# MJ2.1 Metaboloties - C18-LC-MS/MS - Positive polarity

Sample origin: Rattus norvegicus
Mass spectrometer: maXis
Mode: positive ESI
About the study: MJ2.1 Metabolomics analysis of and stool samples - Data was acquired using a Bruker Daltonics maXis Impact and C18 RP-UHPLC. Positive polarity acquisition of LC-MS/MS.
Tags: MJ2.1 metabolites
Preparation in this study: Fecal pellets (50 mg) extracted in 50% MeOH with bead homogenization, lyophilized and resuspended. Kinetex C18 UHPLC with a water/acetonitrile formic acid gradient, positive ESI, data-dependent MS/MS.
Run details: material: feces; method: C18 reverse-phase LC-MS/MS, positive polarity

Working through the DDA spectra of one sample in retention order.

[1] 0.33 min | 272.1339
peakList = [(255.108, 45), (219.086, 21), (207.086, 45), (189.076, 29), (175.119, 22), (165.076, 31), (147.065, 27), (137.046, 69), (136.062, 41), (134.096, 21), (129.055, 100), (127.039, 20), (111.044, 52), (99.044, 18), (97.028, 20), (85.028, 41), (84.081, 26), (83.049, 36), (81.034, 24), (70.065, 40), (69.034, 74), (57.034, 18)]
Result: The ion is C9H22NO8+. Confidence 1.00.
Peak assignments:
  255.108 = C9H19O8+
  219.086 = C9H15O6+
  207.086 = C8H15O6+
  189.076 = C8H13O5+
  165.076 = C6H13O5+
  147.065 = C6H11O4+
  129.055 = C6H9O3+
  127.039 = C6H7O3+
  111.044 = C6H7O2+
  99.044 = C5H7O2+
  97.028 = C5H5O2+
  85.028 = C4H5O2+
  83.049 = C5H7O+
  81.034 = C5H5O+
  69.034 = C4H5O+
  57.034 = C3H5O+

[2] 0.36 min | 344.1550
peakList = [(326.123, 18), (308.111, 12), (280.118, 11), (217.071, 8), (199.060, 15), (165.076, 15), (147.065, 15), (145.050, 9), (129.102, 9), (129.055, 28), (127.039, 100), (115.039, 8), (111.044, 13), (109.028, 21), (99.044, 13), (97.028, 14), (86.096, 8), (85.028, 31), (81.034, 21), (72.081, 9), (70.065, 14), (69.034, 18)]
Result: Likely formula C12H22O10 ([M+NH4]+, ion C12H26NO10+). Confidence 0.96.
Peak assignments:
  217.071 = C9H13O6+
  199.060 = C9H11O5+
  165.076 = C6H13O5+
  147.065 = C6H11O4+
  145.050 = C6H9O4+
  129.055 = C6H9O3+
  127.039 = C6H7O3+
  115.039 = C5H7O3+
  111.044 = C6H7O2+
  109.028 = C6H5O2+
  99.044 = C5H7O2+
  97.028 = C5H5O2+
  85.028 = C4H5O2+
  81.034 = C5H5O+
  69.034 = C4H5O+

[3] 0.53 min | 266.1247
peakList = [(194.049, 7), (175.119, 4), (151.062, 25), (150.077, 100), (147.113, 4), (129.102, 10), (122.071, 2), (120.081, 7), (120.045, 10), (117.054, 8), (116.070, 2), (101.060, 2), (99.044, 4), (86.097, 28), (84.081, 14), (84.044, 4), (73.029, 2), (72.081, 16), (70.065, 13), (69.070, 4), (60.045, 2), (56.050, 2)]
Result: Likely formula C11H15N5O3 ([M+H]+, ion C11H16N5O3+). Confidence 0.93.
Peak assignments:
  151.062 = C6H7N4O+
  150.077 = C6H8N5+
  129.102 = C6H13N2O+
  120.081 = C8H10N+
  120.045 = C7H6NO+
  117.054 = C5H9O3+
  99.044 = C5H7O2+
  86.097 = C5H12N+
  84.081 = C5H10N+
  84.044 = C4H6NO+
  72.081 = C4H10N+
  70.065 = C4H8N+
  69.070 = C5H9+

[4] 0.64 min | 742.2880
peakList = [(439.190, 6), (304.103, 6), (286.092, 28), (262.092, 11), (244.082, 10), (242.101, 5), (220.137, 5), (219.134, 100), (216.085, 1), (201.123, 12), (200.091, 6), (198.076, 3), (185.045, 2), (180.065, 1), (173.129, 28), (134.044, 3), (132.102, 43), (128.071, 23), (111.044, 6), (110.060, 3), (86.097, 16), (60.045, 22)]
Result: The ion is best explained as C26H52N3O19S+.
Peak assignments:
  439.190 = C17H31N2O11+
  304.103 = C12H18NO8+
  286.092 = C12H16NO7+
  262.092 = C10H16NO7+
  244.082 = C10H14NO6+
  242.101 = C11H16NO5+
  219.134 = C9H19N2O4+
  201.123 = C9H17N2O3+
  200.091 = C9H14NO4+
  173.129 = C8H17N2O2+
  132.102 = C6H14NO2+
  128.071 = C6H10NO2+
  111.044 = C6H7O2+
  86.097 = C5H12N+
  60.045 = C2H6NO+

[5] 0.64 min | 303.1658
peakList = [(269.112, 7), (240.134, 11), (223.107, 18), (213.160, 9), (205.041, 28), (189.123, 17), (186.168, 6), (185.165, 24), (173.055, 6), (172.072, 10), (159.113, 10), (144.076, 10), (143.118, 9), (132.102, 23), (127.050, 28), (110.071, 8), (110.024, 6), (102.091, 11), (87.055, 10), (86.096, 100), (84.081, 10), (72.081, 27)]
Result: Likely formula C12H22N4O5 ([M+H]+, ion C12H23N4O5+). Confidence 0.99.
Ranked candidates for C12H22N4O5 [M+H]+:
  Asn-Gly-Ile, CCC(C)C(NC(=O)CNC(=O)C(N)CC(N)=O)C(=O)O, p=0.11
  Asn-Gly-Leu, CC(C)CC(NC(=O)CNC(=O)C(N)CC(N)=O)C(=O)O, p=0.06
  other, p=0.83
Peak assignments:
  240.134 = C11H18N3O3+
  223.107 = C11H15N2O3+
  213.160 = C11H21N2O2+
  189.123 = C8H17N2O3+
  185.165 = C10H21N2O+
  173.055 = C6H9N2O4+
  172.072 = C6H10N3O3+
  159.113 = C7H15N2O2+
  144.076 = C5H10N3O2+
  143.118 = C7H15N2O+
  132.102 = C6H14NO2+
  127.050 = C5H7N2O2+
  110.071 = C5H8N3+
  110.024 = C5H4NO2+
  102.091 = C5H12NO+
  87.055 = C3H7N2O+
  86.096 = C5H12N+
  84.081 = C5H10N+
  72.081 = C4H10N+

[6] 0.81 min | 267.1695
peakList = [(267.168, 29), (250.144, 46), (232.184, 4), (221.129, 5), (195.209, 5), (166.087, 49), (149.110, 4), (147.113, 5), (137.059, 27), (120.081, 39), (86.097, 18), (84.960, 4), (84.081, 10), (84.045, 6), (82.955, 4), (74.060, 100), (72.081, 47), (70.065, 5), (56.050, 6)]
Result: The ion is C14H23N2O3+. Confidence 0.99.
Peak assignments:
  267.168 = C14H23N2O3+ precursor
  250.144 = C14H20NO3+
  221.129 = C12H17N2O2+
  166.087 = C9H12NO2+
  147.113 = C6H15N2O2+
  137.059 = C8H9O2+
  120.081 = C8H10N+
  86.097 = C5H12N+
  84.081 = C5H10N+
  84.045 = C4H6NO+
  74.060 = C3H8NO+
  72.081 = C4H10N+
  70.065 = C4H8N+
  56.050 = C3H6N+

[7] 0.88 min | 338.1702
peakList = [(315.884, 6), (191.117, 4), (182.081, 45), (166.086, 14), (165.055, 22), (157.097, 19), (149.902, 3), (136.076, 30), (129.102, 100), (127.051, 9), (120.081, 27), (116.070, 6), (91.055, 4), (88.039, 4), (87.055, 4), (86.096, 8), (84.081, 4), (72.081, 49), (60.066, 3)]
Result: Likely formula C16H23N3O5 ([M+H]+, ion C16H24N3O5+). Confidence 0.98.
Ranked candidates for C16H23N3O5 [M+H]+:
  Gly-Val-Tyr, CC(C)C(NC(=O)CN)C(=O)NC(Cc1ccc(O)cc1)C(=O)O, p=0.19
  Val-Gly-Tyr, CC(C)C(N)C(=O)NCC(=O)NC(Cc1ccc(O)cc1)C(=O)O, p=0.04
  other, p=0.77
Peak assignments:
  191.117 = C11H15N2O+
  182.081 = C9H12NO3+
  166.086 = C9H12NO2+
  165.055 = C9H9O3+
  157.097 = C7H13N2O2+
  136.076 = C8H10NO+
  129.102 = C6H13N2O+
  127.051 = C5H7N2O2+
  120.081 = C8H10N+
  116.070 = C5H10NO2+
  91.055 = C7H7+
  86.096 = C5H12N+
  84.081 = C5H10N+
  72.081 = C4H10N+

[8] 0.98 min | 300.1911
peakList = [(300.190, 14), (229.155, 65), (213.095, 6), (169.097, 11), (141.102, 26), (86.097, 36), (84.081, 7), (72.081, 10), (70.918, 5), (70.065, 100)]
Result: Likely formula C14H25N3O4 ([M+H]+, ion C14H26N3O4+). Confidence 0.99.
Ranked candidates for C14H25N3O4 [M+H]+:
  Ala-Pro-Ile, CCC(C)C(NC(=O)C1CCCN1C(=O)C(C)N)C(=O)O, p=0.48
  Ala-Pro-Leu, CC(C)CC(NC(=O)C1CCCN1C(=O)C(C)N)C(=O)O, p=0.12
  other, p=0.40
Peak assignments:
  300.190 = C14H26N3O4+ precursor
  229.155 = C11H21N2O3+
  169.097 = C8H13N2O2+
  141.102 = C7H13N2O+
  86.097 = C5H12N+
  84.081 = C5H10N+
  72.081 = C4H10N+
  70.065 = C4H8N+
